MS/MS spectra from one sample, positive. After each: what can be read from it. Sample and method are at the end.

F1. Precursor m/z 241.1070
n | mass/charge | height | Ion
1 | 55.0181 | 7 | C3H3O+
2 | 79.0540 | 6 | C6H7+
3 | 93.0697 | 9 | C7H9+
4 | 107.0488 | 5 | C7H7O+
5 | 107.0854 | 13 | C8H11+
6 | 111.0437 | 6 | C6H7O2+
7 | 119.0852 | 6 | C9H11+
8 | 121.0648 | 7 | C8H9O+
9 | 123.0440 | 5 | C7H7O2+
10 | 125.0593 | 5 | C7H9O2+
11 | 135.0802 | 100 | C9H11O+
12 | 137.0592 | 6 | C8H9O2+
13 | 137.0959 | 24 | C9H13O+
14 | 145.0646 | 7 | C10H9O+
15 | 147.0801 | 11 | C10H11O+
16 | 149.0959 | 13 | C10H13O+
17 | 153.0546 | 10 | C8H9O3+
18 | 153.0907 | 20 | C9H13O2+
19 | 159.9687 | 6 | 
20 | 162.0544 | 10 | 
21 | 163.0749 | 45 | C10H11O2+
22 | 165.0906 | 15 | C10H13O2+
23 | 167.1062 | 21 | C10H15O2+
24 | 177.0906 | 8 | C11H13O2+
25 | 177.9794 | 8 | 
26 | 181.0607 | 18 | 
27 | 181.0850 | 25 | C10H13O3+
28 | 182.0446 | 7 | 
29 | 184.0964 | 8 | 
30 | 191.0692 | 6 | C11H11O3+
31 | 193.0859 | 14 | C11H13O3+
32 | 195.1005 | 44 | C11H15O3+
33 | 196.0955 | 16 | 
34 | 199.1152 | 9 | 
35 | 223.0930 | 8 | 
36 | 224.0905 | 7 | 
Best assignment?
C12H17O5+; most likely C12H16O5 as [M+H]+. No structure assigned. RT 122 s.

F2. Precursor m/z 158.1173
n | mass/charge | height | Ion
1 | 55.0544 | 6 | C4H7+
2 | 55.9346 | 8 | 
3 | 56.9650 | 8 | 
4 | 58.0653 | 3 | C3H8N+
5 | 69.0335 | 3 | C4H5O+
6 | 69.0698 | 6 | C5H9+
7 | 71.0854 | 4 | C5H11+
8 | 81.0698 | 5 | C6H9+
9 | 90.9765 | 3 | 
10 | 95.0487 | 3 | C6H7O+
11 | 95.0853 | 16 | C7H11+
12 | 97.0074 | 4 | 
13 | 97.0646 | 6 | C6H9O+
14 | 97.1010 | 4 | C7H13+
15 | 98.0598 | 3 | C5H8NO+
16 | 98.0963 | 7 | C6H12N+
17 | 99.0439 | 6 | C5H7O2+
18 | 99.0802 | 5 | C6H11O+
19 | 106.9918 | 5 | 
20 | 112.0755 | 3 | C6H10NO+
21 | 113.0594 | 3 | C6H9O2+
22 | 116.0703 | 3 | C5H10NO2+
23 | 116.1068 | 32 | C6H14NO+
24 | 117.9594 | 3 | 
25 | 123.0801 | 4 | C8H11O+
26 | 125.0023 | 20 | 
27 | 128.9505 | 7 | 
28 | 135.9450 | 4 | 
29 | 135.9699 | 3 | 
30 | 136.0280 | 3 | 
31 | 139.0751 | 3 | 
32 | 140.1066 | 9 | C8H14NO+
33 | 141.0909 | 4 | C8H13O2+
34 | 146.9609 | 8 | 
35 | 153.9557 | 5 | 
36 | 158.1172 | 100 | precursor
What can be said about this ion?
The ion is C8H16NO2+. RT 123 s.

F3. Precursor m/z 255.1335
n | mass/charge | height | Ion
1 | 57.0701 | 6 | C4H9+
2 | 60.0446 | 6 | C2H6NO+
3 | 80.0494 | 5 | C5H6N+
4 | 81.0697 | 6 | C6H9+
5 | 83.0855 | 5 | C6H11+
6 | 90.0548 | 24 | C3H8NO2+
7 | 122.0598 | 78 | C7H8NO+
8 | 123.0439 | 7 | C7H7O2+
9 | 123.1165 | 4 | C9H15+
10 | 124.0393 | 7 | C6H6NO2+
11 | 135.0916 | 15 | C8H11N2+
12 | 140.0704 | 31 | C7H10NO2+
13 | 147.0911 | 7 | C9H11N2+
14 | 149.1069 | 13 | C9H13N2+
15 | 151.0391 | 5 | C8H7O3+
16 | 159.0913 | 11 | C10H11N2+
17 | 166.0497 | 32 | C8H8NO3+
18 | 177.1020 | 100 | C10H13N2O+
19 | 180.1013 | 6 | C10H14NO2+
20 | 190.0862 | 6 | C11H12NO2+
21 | 191.0701 | 5 | C11H11O3+
22 | 193.0497 | 5 | 
23 | 194.0807 | 8 | C10H12NO3+
24 | 195.1125 | 58 | C10H15N2O2+
25 | 208.0947 | 8 | 
26 | 210.1129 | 5 | C11H16NO3+
27 | 213.1234 | 9 | C10H17N2O3+
28 | 218.0806 | 14 | 
29 | 219.0651 | 16 | 
30 | 220.0685 | 4 | 
31 | 232.9277 | 6 | 
32 | 236.0923 | 5 | 
33 | 237.0745 | 34 | 
34 | 237.1233 | 86 | C12H17N2O3+
35 | 238.0786 | 7 | 
36 | 255.1340 | 79 | precursor
Identity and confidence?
Ion formula probably C12H19N2O4+. Another ion of the same compound would help confirm this. RT 125 s.

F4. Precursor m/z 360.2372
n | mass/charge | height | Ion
1 | 59.0494 | 3 | 
2 | 72.0806 | 7 | C4H10N+
3 | 73.0283 | 11 | C3H5O2+
4 | 76.0756 | 9 | C3H10NO+
5 | 81.0697 | 8 | C6H9+
6 | 84.0807 | 6 | C5H10N+
7 | 85.0647 | 3 | 
8 | 86.0962 | 10 | C5H12N+
9 | 102.0549 | 3 | 
10 | 103.0757 | 2 | 
11 | 115.0384 | 2 | 
12 | 116.1068 | 77 | C6H14NO+
13 | 117.1101 | 3 | 
14 | 123.1165 | 23 | C9H15+
15 | 129.0908 | 2 | 
16 | 132.1017 | 12 | C6H14NO2+
17 | 142.1225 | 4 | C8H16NO+
18 | 145.0492 | 4 | C6H9O4+
19 | 146.0981 | 7 | 
20 | 159.0649 | 8 | C7H11O4+
21 | 176.0915 | 9 | C7H14NO4+
22 | 183.1129 | 10 | 
23 | 186.1119 | 3 | 
24 | 201.1226 | 9 | 
25 | 216.1227 | 46 | C10H18NO4+
26 | 217.1267 | 3 | 
27 | 229.1177 | 3 | 
28 | 360.2373 | 100 | precursor
What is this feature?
C18H34NO6+; most likely C18H33NO6 as [M+H]+. No structure assigned. RT 127 s.

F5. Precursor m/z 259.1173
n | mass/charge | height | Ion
1 | 55.0181 | 8 | C3H3O+
2 | 93.0697 | 5 | C7H9+
3 | 107.0488 | 3 | 
4 | 107.0854 | 9 | C8H11+
5 | 111.0440 | 4 | C6H7O2+
6 | 117.0695 | 4 | 
7 | 119.0853 | 5 | C9H11+
8 | 123.0438 | 4 | C7H7O2+
9 | 135.0441 | 6 | C8H7O2+
10 | 135.0802 | 100 | C9H11O+
11 | 136.0837 | 5 | 
12 | 137.0959 | 18 | C9H13O+
13 | 139.0389 | 4 | C7H7O3+
14 | 145.0645 | 8 | C10H9O+
15 | 147.0801 | 16 | C10H11O+
16 | 149.0958 | 24 | C10H13O+
17 | 153.0544 | 13 | C8H9O3+
18 | 153.0907 | 23 | C9H13O2+
19 | 163.0750 | 89 | C10H11O2+
20 | 164.0784 | 5 | 
21 | 165.0904 | 21 | C10H13O2+
22 | 167.1064 | 23 | C10H15O2+
23 | 177.0907 | 8 | C11H13O2+
24 | 181.0856 | 42 | C10H13O3+
25 | 191.0699 | 21 | C11H11O3+
26 | 193.0856 | 29 | C11H13O3+
27 | 195.1012 | 88 | C11H15O3+
28 | 196.1051 | 5 | 
29 | 209.0805 | 18 | C11H13O4+
30 | 213.0906 | 7 | 
31 | 213.1118 | 13 | C11H17O4+
32 | 223.0961 | 22 | C12H15O4+
33 | 231.0650 | 4 | 
34 | 241.0856 | 5 | 
35 | 241.1066 | 57 | C12H17O5+
36 | 242.1109 | 4 | 
What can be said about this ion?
C12H19O6+; most likely C12H18O6 as [M+H]+. No structure assigned. RT 129 s.

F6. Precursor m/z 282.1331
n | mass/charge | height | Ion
1 | 57.0701 | 5 | C4H9+
2 | 69.0698 | 9 | C5H9+
3 | 70.0651 | 6 | 
4 | 81.0698 | 9 | C6H9+
5 | 83.0855 | 10 | C6H11+
6 | 84.0809 | 8 | 
7 | 86.0962 | 18 | 
8 | 95.0489 | 5 | C6H7O+
9 | 95.0853 | 8 | C7H11+
10 | 97.1012 | 8 | C7H13+
11 | 109.1009 | 4 | C8H13+
12 | 111.0802 | 7 | C7H11O+
13 | 123.0802 | 15 | C8H11O+
14 | 136.0612 | 6 | 
15 | 140.0702 | 11 | 
16 | 168.0651 | 5 | C8H10NO3+
17 | 176.0704 | 6 | C10H10NO2+
18 | 178.0858 | 10 | C10H12NO2+
19 | 185.0958 | 6 | C13H13O+
20 | 188.0706 | 4 | C11H10NO2+
21 | 202.0491 | 7 | C11H8NO3+
22 | 203.1059 | 14 | C13H15O2+
23 | 219.0647 | 31 | C12H11O4+
24 | 221.0784 | 19 | 
25 | 221.1170 | 26 | C13H17O3+
26 | 222.0770 | 4 | 
27 | 222.1131 | 10 | 
28 | 235.0923 | 13 | 
29 | 237.0752 | 100 | C12H13O5+
30 | 238.0786 | 6 | 
31 | 238.1065 | 6 | C12H16NO4+
32 | 240.0832 | 5 | 
33 | 263.1262 | 11 | 
34 | 265.1903 | 5 | 
35 | 266.0650 | 6 | 
36 | 282.1338 | 20 | precursor
Identity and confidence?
The ion is C14H20NO5+. RT 131 s.

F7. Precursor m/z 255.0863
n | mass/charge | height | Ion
1 | 57.0701 | 3 | 
2 | 71.0128 | 4 | 
3 | 81.0699 | 3 | 
4 | 85.0282 | 16 | C4H5O2+
5 | 89.0232 | 4 | 
6 | 90.0550 | 3 | 
7 | 95.0491 | 3 | 
8 | 95.0854 | 3 | 
9 | 113.0231 | 44 | C5H5O3+
10 | 122.0598 | 8 | 
11 | 123.1167 | 3 | 
12 | 125.0595 | 100 | C7H9O2+
13 | 126.0632 | 3 | 
14 | 135.0915 | 3 | 
15 | 140.0468 | 3 | 
16 | 140.0704 | 3 | 
17 | 149.1074 | 3 | 
18 | 151.0387 | 69 | C8H7O3+
19 | 152.0702 | 3 | 
20 | 163.0747 | 3 | 
21 | 166.0496 | 4 | 
22 | 168.1019 | 8 | 
23 | 177.0545 | 11 | C10H9O3+
24 | 177.1021 | 18 | 
25 | 191.0698 | 15 | C11H11O3+
26 | 191.1067 | 3 | 
27 | 194.0799 | 4 | 
28 | 195.1126 | 17 | 
29 | 208.0956 | 4 | 
30 | 210.1120 | 9 | 
31 | 219.0644 | 16 | C12H11O4+
32 | 232.9283 | 3 | 
33 | 236.0925 | 3 | 
34 | 237.0740 | 16 | 
35 | 237.1237 | 15 | 
36 | 238.0722 | 4 | 
What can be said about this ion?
C12H15O6+; most likely C12H14O6 as [M+H]+. No structure assigned. RT 132 s.

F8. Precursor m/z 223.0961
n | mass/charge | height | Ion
1 | 58.0644 | 4 | 
2 | 111.0439 | 3 | 
3 | 113.9635 | 6 | 
4 | 119.0489 | 6 | C8H7O+
5 | 131.9740 | 3 | 
6 | 135.0802 | 2 | 
7 | 141.9583 | 7 | 
8 | 145.0644 | 4 | C10H9O+
9 | 147.0438 | 11 | C9H7O2+
10 | 149.0231 | 4 | C8H5O3+
11 | 155.9745 | 2 | 
12 | 159.9688 | 10 | 
13 | 163.0743 | 3 | 
14 | 173.0589 | 2 | 
15 | 175.1114 | 5 | 
16 | 176.0700 | 4 | 
17 | 177.0535 | 5 | C10H9O3+
18 | 177.0899 | 4 | C11H13O2+
19 | 178.1221 | 5 | 
20 | 181.0844 | 6 | 
21 | 190.0620 | 11 | C11H10O3+•
22 | 196.0602 | 2 | 
23 | 200.9719 | 3 | 
24 | 205.0487 | 6 | 
25 | 205.0854 | 100 | C12H13O3+
26 | 206.0898 | 6 | 
27 | 223.0940 | 50 | precursor
Which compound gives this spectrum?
C12H15O4+; most likely C12H14O4 as [M+H]+. No structure assigned. RT 134 s.

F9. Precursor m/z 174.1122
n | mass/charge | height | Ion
1 | 69.0698 | 3 | 
2 | 86.0962 | 100 | C5H12N+
3 | 87.0995 | 4 | 
4 | 128.1067 | 66 | C7H14NO+
5 | 129.1102 | 3 | 
6 | 132.1016 | 24 | C6H14NO2+
Best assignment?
Level 2: N-acetyl-l-leucine | C8H15NO3 | [M+H]+ | C(C)(C)CC(NC(C)=O)C(=O)O Could also be N-Acetyl-D-allo-isoleucine (CCC(C)C(NC(C)=O)C(=O)O). Belongs to Carboxylic acids and derivatives. RT 135 s.

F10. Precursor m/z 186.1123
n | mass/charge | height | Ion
1 | 56.9650 | 11 | 
2 | 57.0701 | 100 | C4H9+
3 | 67.0542 | 7 | C5H7+
4 | 70.0651 | 9 | C4H8N+
5 | 72.0807 | 11 | C4H10N+
6 | 79.0541 | 7 | C6H7+
7 | 81.0698 | 28 | C6H9+
8 | 84.0443 | 8 | C4H6NO+
9 | 84.9595 | 11 | 
10 | 85.0283 | 44 | C4H5O2+
11 | 85.0647 | 13 | C5H9O+
12 | 86.0963 | 13 | C5H12N+
13 | 88.0215 | 7 | 
14 | 93.0697 | 13 | C7H9+
15 | 95.0854 | 8 | C7H11+
16 | 102.0549 | 77 | C4H8NO2+
17 | 102.0912 | 86 | C5H12NO+
18 | 107.0854 | 11 | C8H11+
19 | 109.0645 | 7 | C7H9O+
20 | 113.9635 | 6 | 
21 | 121.0645 | 9 | C8H9O+
22 | 121.1010 | 25 | 
23 | 123.0802 | 12 | C8H11O+
24 | 123.1166 | 8 | 
25 | 125.0599 | 6 | C7H9O2+
26 | 126.0546 | 6 | C6H8NO2+
27 | 126.0913 | 7 | C7H12NO+
28 | 139.0750 | 16 | C8H11O2+
29 | 140.0691 | 6 | 
30 | 149.0597 | 7 | 
31 | 149.0961 | 10 | 
32 | 151.0743 | 6 | C9H11O2+
33 | 167.0702 | 9 | 
34 | 167.1063 | 16 | 
35 | 168.0639 | 8 | 
36 | 168.1004 | 7 | 
What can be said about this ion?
The ion is C9H16NO3+. RT 136 s.

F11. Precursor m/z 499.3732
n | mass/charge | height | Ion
1 | 70.0651 | 3 | 
2 | 81.0697 | 2 | 
3 | 84.0806 | 6 | C5H10N+
4 | 86.0961 | 2 | 
5 | 102.0912 | 27 | C5H12NO+
6 | 116.1068 | 84 | C6H14NO+
7 | 117.1103 | 3 | 
8 | 123.1166 | 9 | C9H15+
9 | 128.1068 | 2 | 
10 | 142.1223 | 4 | C8H16NO+
11 | 184.1693 | 19 | C11H22NO+
12 | 198.1850 | 5 | C12H24NO+
13 | 202.1071 | 5 | C9H16NO4+
14 | 302.1961 | 7 | C15H28NO5+
15 | 399.2827 | 6 | 
16 | 499.3734 | 100 | precursor
Best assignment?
C27H51N2O6+; most likely C27H50N2O6 as [M+H]+. No structure assigned. RT 136 s.

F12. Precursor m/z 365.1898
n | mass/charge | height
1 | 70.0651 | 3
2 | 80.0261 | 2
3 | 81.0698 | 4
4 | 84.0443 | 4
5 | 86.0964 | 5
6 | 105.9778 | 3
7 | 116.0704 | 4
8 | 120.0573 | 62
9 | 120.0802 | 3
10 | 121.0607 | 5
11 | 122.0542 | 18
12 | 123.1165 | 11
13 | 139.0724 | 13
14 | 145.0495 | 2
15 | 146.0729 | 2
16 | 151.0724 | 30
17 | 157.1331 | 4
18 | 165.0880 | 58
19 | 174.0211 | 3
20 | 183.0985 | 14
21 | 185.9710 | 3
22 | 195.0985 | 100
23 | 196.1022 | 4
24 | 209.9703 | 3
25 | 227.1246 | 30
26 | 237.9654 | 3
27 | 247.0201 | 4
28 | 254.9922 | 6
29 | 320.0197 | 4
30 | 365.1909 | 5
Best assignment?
No confident match or formula. RT 137 s.

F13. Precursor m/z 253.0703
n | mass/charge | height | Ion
1 | 85.0282 | 7 | C4H5O2+
2 | 104.0340 | 4 | 
3 | 107.0490 | 4 | 
4 | 123.0438 | 10 | C7H7O2+
5 | 165.0542 | 3 | 
6 | 167.0336 | 7 | C8H7O4+
7 | 169.0493 | 2 | 
8 | 189.0543 | 30 | C11H9O3+
9 | 190.0578 | 2 | 
10 | 192.0650 | 3 | 
11 | 193.0492 | 88 | C10H9O4+
12 | 194.0526 | 5 | 
13 | 195.0285 | 6 | C9H7O5+
14 | 217.0491 | 100 | C12H9O4+
15 | 218.0524 | 7 | 
16 | 235.0596 | 64 | C12H11O5+
17 | 236.0632 | 5 | 
18 | 248.0801 | 3 | 
What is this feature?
C12H13O6+; most likely C12H12O6 as [M+H]+. No structure assigned. RT 138 s.
Ranked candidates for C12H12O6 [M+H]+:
  CC1(O)CC(=O)c2c(CC(=O)O)cc(O)cc2O1 (in silico) (12%)
  other (88%)

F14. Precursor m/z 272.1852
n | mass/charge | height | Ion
1 | 58.0653 | 74 | C3H8N+
2 | 81.0698 | 5 | C6H9+
3 | 84.0806 | 5 | C5H10N+
4 | 115.0388 | 4 | C5H7O3+
5 | 123.1166 | 21 | C9H15+
6 | 133.0494 | 2 | 
7 | 140.1431 | 8 | C9H18N+
8 | 191.0701 | 3 | 
9 | 272.1851 | 100 | precursor
Best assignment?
C14H26NO4+; most likely C14H25NO4 as [M+H]+. No structure assigned. Likely class: Fatty Acyls. RT 138 s.
Ranked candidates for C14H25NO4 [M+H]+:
  COC(=O)CCC(=O)OC1CC(C)(C)NC(C)(C)C1 (25%)
  CC1(C)CC(OC(=O)CCCC(=O)O)CC(C)(C)N1 (23%)
  CC(CC(=O)OC1CC(C)(C)NC(C)(C)C1)C(=O)O (4%)
  other (48%)

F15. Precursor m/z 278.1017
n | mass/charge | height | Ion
1 | 95.0853 | 2 | 
2 | 120.0808 | 2 | 
3 | 149.0231 | 3 | 
4 | 175.0746 | 4 | 
5 | 184.0748 | 2 | 
6 | 187.0744 | 2 | 
7 | 188.1065 | 3 | 
8 | 189.0905 | 6 | C12H13O2+
9 | 214.0856 | 14 | C13H12NO2+
10 | 215.0695 | 3 | 
11 | 216.1014 | 78 | C13H14NO2+
12 | 217.0857 | 21 | C13H13O3+
13 | 217.1049 | 4 | 
14 | 218.0860 | 2 | 
15 | 231.0647 | 2 | 
16 | 232.0960 | 7 | C13H14NO3+
17 | 232.1688 | 3 | 
18 | 234.1119 | 61 | C13H16NO3+
19 | 235.1147 | 4 | 
20 | 242.0805 | 52 | C14H12NO3+
21 | 243.0641 | 27 | C14H11O4+
22 | 243.0845 | 3 | 
23 | 244.0683 | 2 | 
24 | 259.0595 | 4 | 
25 | 260.0911 | 100 | C14H14NO4+
26 | 260.1637 | 5 | 
27 | 261.0743 | 8 | 
28 | 261.0954 | 4 | 
29 | 278.1007 | 17 | precursor
What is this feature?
The ion is C14H16NO5+. RT 139 s.

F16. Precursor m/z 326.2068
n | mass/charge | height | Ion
1 | 84.0806 | 34 | C5H10N+
2 | 86.0962 | 17 | C5H12N+
3 | 89.0595 | 2 | 
4 | 128.0704 | 1 | 
5 | 130.0860 | 7 | C6H12NO2+
6 | 152.1066 | 3 | C9H14NO+
7 | 169.1331 | 3 | C9H17N2O+
8 | 180.1014 | 2 | 
9 | 183.1123 | 1 | 
10 | 197.1281 | 4 | C10H17N2O2+
11 | 263.1748 | 72 | C15H23N2O2+
12 | 264.1783 | 6 | 
13 | 265.1901 | 4 | C15H25N2O2+
14 | 281.1848 | 2 | 
15 | 282.2169 | 8 | C15H28N3O2+
16 | 308.1964 | 3 | C16H26N3O3+
17 | 326.2064 | 100 | precursor
What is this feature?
The ion is C16H28N3O4+. Likely class: Carboxylic acids and derivatives. RT 142 s.

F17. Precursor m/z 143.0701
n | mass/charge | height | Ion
1 | 55.0180 | 9 | C3H3O+
2 | 55.0544 | 9 | C4H7+
3 | 57.0701 | 5 | C4H9+
4 | 60.0445 | 5 | 
5 | 61.0397 | 5 | 
6 | 69.0335 | 10 | C4H5O+
7 | 69.0698 | 85 | C5H9+
8 | 72.0807 | 19 | 
9 | 73.0646 | 5 | C4H9O+
10 | 79.0541 | 10 | C6H7+
11 | 81.0696 | 14 | C6H9+
12 | 83.0490 | 100 | C5H7O+
13 | 83.0853 | 5 | 
14 | 84.0442 | 10 | 
15 | 84.0806 | 9 | 
16 | 84.9595 | 92 | 
17 | 85.0281 | 20 | C4H5O2+
18 | 85.0645 | 9 | C5H9O+
19 | 97.0282 | 13 | C5H5O2+
20 | 97.0646 | 57 | C6H9O+
21 | 97.1008 | 14 | 
22 | 98.0599 | 18 | 
23 | 98.0963 | 9 | 
24 | 100.1118 | 14 | 
25 | 102.9701 | 25 | 
26 | 115.0387 | 5 | C5H7O3+
27 | 115.0748 | 9 | C6H11O2+
28 | 120.0234 | 67 | 
29 | 120.9806 | 11 | 
30 | 125.0231 | 44 | 
31 | 125.0593 | 38 | C7H9O2+
32 | 125.0956 | 11 | 
33 | 126.0547 | 11 | 
34 | 134.0123 | 5 | 
35 | 138.0340 | 5 | 
36 | 143.0695 | 9 | precursor
Which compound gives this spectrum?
The ion is C7H11O3+. RT 142 s.

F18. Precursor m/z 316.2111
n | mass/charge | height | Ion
1 | 62.0601 | 5 | C2H8NO+
2 | 81.0698 | 5 | C6H9+
3 | 84.0807 | 3 | 
4 | 102.0912 | 100 | C5H12NO+
5 | 103.0944 | 3 | 
6 | 115.0387 | 4 | 
7 | 116.1068 | 6 | C6H14NO+
8 | 123.1166 | 24 | C9H15+
9 | 128.1067 | 4 | C7H14NO+
10 | 184.1693 | 2 | 
11 | 216.1227 | 3 | 
12 | 275.0523 | 2 | 
13 | 316.2109 | 77 | precursor
Best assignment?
C16H30NO5+; most likely C16H29NO5 as [M+H]+. No structure assigned. Likely class: Fatty Acyls. RT 145 s.
Ranked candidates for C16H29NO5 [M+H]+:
  COC(=O)CCC(=O)OCCN1C(C)(C)CC(O)CC1(C)C (11%)
  CC1(C)CC(OC(=O)CCCC(=O)O)CC(C)(C)N1CCO (in silico) (3%)
  COC(=O)CCC(=O)OC1CC(C)(C)N(CCO)C(C)(C)C1 (in silico) (3%)
  other (83%)

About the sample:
Organism: Alternaria
Acquired on: Q Exactive
Extract: ethyl acetate
Method: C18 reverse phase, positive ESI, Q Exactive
Material: fungal culture extract
Time: 3 weeks
Study: Chemical and Genetic Fungal Diversity
Repository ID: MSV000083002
